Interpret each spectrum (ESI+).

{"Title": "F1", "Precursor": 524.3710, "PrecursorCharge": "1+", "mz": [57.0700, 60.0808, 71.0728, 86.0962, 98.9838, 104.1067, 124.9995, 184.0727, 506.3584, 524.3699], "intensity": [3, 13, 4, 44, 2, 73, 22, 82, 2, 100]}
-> Level 3: LPC 18:0 | C26H54NO7P | [M+H]+. Branching and the place of the chain on the backbone are not determined. RT = 8.1 min.
Peak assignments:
  524.3699 C26H55NO7P+ (precursor)
  184.0727 C5H15NO4P+
  124.9995 C2H6O4P+
  104.1067 C5H14NO+
  86.0962 C5H12N+
  60.0808 C3H10N+

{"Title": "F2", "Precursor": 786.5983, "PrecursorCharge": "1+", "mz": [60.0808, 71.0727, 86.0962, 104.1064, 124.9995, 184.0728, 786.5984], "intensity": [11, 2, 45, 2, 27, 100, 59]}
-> [M+H]+ of PC 36:2, C44H84NO8P (rule-based lipid annotation). RT = 8.2 min.
Peak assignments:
  786.5984 C44H85NO8P+ (precursor)
  184.0728 C5H15NO4P+
  124.9995 C2H6O4P+
  86.0962 C5H12N+
  60.0808 C3H10N+

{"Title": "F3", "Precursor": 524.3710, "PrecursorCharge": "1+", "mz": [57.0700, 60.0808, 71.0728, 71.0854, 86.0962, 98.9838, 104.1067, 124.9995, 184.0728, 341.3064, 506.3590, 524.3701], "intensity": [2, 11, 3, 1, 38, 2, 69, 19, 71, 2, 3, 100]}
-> Fragments are those of a lysophosphatidylcholine. Mass fits LPC 18:0, C26H54NO7P, as [M+H]+. RT = 8.3 min.
Peak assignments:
  524.3701 C26H55NO7P+ (precursor)
  184.0728 C5H15NO4P+
  124.9995 C2H6O4P+
  104.1067 C5H14NO+
  86.0962 C5H12N+
  60.0808 C3H10N+

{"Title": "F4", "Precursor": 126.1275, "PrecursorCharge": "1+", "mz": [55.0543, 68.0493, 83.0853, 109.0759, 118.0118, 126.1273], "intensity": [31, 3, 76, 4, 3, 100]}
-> Ion formula C8H16N+; adduct and structure open. (p = 0.99). RT = 8.2 min.
Peak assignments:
  126.1273 C8H16N+ (precursor)
  83.0853 C6H11+ (C2H5N lost)
  68.0493 C4H6N+ (C4H10 lost)
  55.0543 C4H7+ (C4H9N lost)

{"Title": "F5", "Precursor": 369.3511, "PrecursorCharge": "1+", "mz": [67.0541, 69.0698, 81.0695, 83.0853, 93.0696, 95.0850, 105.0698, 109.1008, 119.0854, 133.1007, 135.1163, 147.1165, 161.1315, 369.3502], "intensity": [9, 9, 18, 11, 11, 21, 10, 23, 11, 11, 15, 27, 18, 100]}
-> Ion formula C27H45+; adduct and structure open. (p = 1.00). RT = 8.1 min.
Peak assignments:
  369.3502 C27H45+ (precursor)
  161.1315 C12H17+
  147.1165 C11H15+
  135.1163 C10H15+
  133.1007 C10H13+
  119.0854 C9H11+
  109.1008 C8H13+
  105.0698 C8H9+
  95.0850 C7H11+
  93.0696 C7H9+
  83.0853 C6H11+
  81.0695 C6H9+
  69.0698 C5H9+
  67.0541 C5H7+

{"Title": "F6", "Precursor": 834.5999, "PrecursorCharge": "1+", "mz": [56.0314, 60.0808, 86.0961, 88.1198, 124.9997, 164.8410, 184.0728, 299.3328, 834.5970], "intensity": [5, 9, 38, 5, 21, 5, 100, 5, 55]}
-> PC 40:6, C48H84NO8P, [M+H]+; phosphatidylcholine by its class-specific fragments. RT = 8.1 min.
Peak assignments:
  834.5970 C48H85NO8P+ (precursor)
  184.0728 C5H15NO4P+
  124.9997 C2H6O4P+
  86.0961 C5H12N+
  60.0808 C3H10N+

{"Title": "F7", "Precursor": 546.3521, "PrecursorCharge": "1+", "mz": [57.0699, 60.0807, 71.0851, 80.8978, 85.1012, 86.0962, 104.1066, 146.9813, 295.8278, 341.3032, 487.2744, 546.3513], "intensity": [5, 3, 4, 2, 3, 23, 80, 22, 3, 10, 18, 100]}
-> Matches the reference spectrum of LPC 18:0: C26H54NO7P, ion [M+Na]+. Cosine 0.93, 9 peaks. RT = 8.2 min.
Peak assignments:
  546.3513 C26H54NNaO7P+ (precursor)
  341.3032 C21H41O3+
  146.9813 C2H5NaO4P+
  104.1066 C5H14NO+
  86.0962 C5H12N+
  85.1012 C6H13+
  71.0851 C5H11+
  60.0807 C3H10N+
  57.0699 C4H9+

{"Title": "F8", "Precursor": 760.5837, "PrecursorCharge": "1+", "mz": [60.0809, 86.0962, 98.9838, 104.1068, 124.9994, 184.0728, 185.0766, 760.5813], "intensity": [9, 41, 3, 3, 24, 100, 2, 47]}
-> phosphatidylcholine; PC 34:1; C42H82NO8P; [M+H]+. RT = 8.2 min.
Peak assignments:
  760.5813 C42H83NO8P+ (precursor)
  184.0728 C5H15NO4P+
  124.9994 C2H6O4P+
  86.0962 C5H12N+
  60.0809 C3H10N+

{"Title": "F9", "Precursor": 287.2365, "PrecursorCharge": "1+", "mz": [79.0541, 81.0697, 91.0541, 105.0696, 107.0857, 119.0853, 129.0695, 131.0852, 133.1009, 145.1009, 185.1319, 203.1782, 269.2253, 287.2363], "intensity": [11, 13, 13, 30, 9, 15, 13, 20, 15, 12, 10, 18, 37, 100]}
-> Ion formula C20H31O+; adduct and structure open. (p = 1.00). RT = 8.2 min.
Peak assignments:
  287.2363 C20H31O+ (precursor)
  269.2253 C20H29+ (H2O lost)
  203.1782 C15H23+ (C5H8O lost)
  185.1319 C14H17+
  145.1009 C11H13+
  133.1009 C10H13+
  131.0852 C10H11+
  129.0695 C10H9+
  119.0853 C9H11+
  107.0857 C8H11+
  105.0696 C8H9+
  91.0541 C7H7+
  81.0697 C6H9+
  79.0541 C6H7+

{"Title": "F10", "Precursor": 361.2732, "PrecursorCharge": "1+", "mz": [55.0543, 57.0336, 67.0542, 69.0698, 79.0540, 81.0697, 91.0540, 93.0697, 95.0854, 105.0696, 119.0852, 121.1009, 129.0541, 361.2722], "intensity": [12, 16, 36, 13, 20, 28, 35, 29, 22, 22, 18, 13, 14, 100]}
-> Ion formula C23H37O3+; adduct and structure open. (p = 1.00). RT = 8.2 min.
Peak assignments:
  361.2722 C23H37O3+ (precursor)
  129.0541 C6H9O3+
  121.1009 C9H13+
  119.0852 C9H11+
  105.0696 C8H9+
  95.0854 C7H11+
  93.0697 C7H9+
  91.0540 C7H7+
  81.0697 C6H9+
  79.0540 C6H7+
  69.0698 C5H9+
  67.0542 C5H7+
  57.0336 C3H5O+
  55.0543 C4H7+

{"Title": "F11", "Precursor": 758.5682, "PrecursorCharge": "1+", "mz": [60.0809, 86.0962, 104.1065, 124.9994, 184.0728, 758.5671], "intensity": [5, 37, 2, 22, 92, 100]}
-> Lipid: PC 34:2 (C42H80NO8P, [M+H]+). Sum composition; the individual chains are not resolved. RT = 8.2 min.
Peak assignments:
  758.5671 C42H81NO8P+ (precursor)
  184.0728 C5H15NO4P+
  124.9994 C2H6O4P+
  86.0962 C5H12N+
  60.0809 C3H10N+

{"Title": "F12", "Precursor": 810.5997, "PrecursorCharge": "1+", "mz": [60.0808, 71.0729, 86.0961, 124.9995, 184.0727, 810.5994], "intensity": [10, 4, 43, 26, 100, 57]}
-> phosphatidylcholine; PC 38:4; C46H84NO8P; [M+H]+. RT = 8.1 min.
Peak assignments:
  810.5994 C46H85NO8P+ (precursor)
  184.0727 C5H15NO4P+
  124.9995 C2H6O4P+
  86.0961 C5H12N+
  60.0808 C3H10N+

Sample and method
Organism or sample type: Mus musculus
Acquired on: Q Exactive
Study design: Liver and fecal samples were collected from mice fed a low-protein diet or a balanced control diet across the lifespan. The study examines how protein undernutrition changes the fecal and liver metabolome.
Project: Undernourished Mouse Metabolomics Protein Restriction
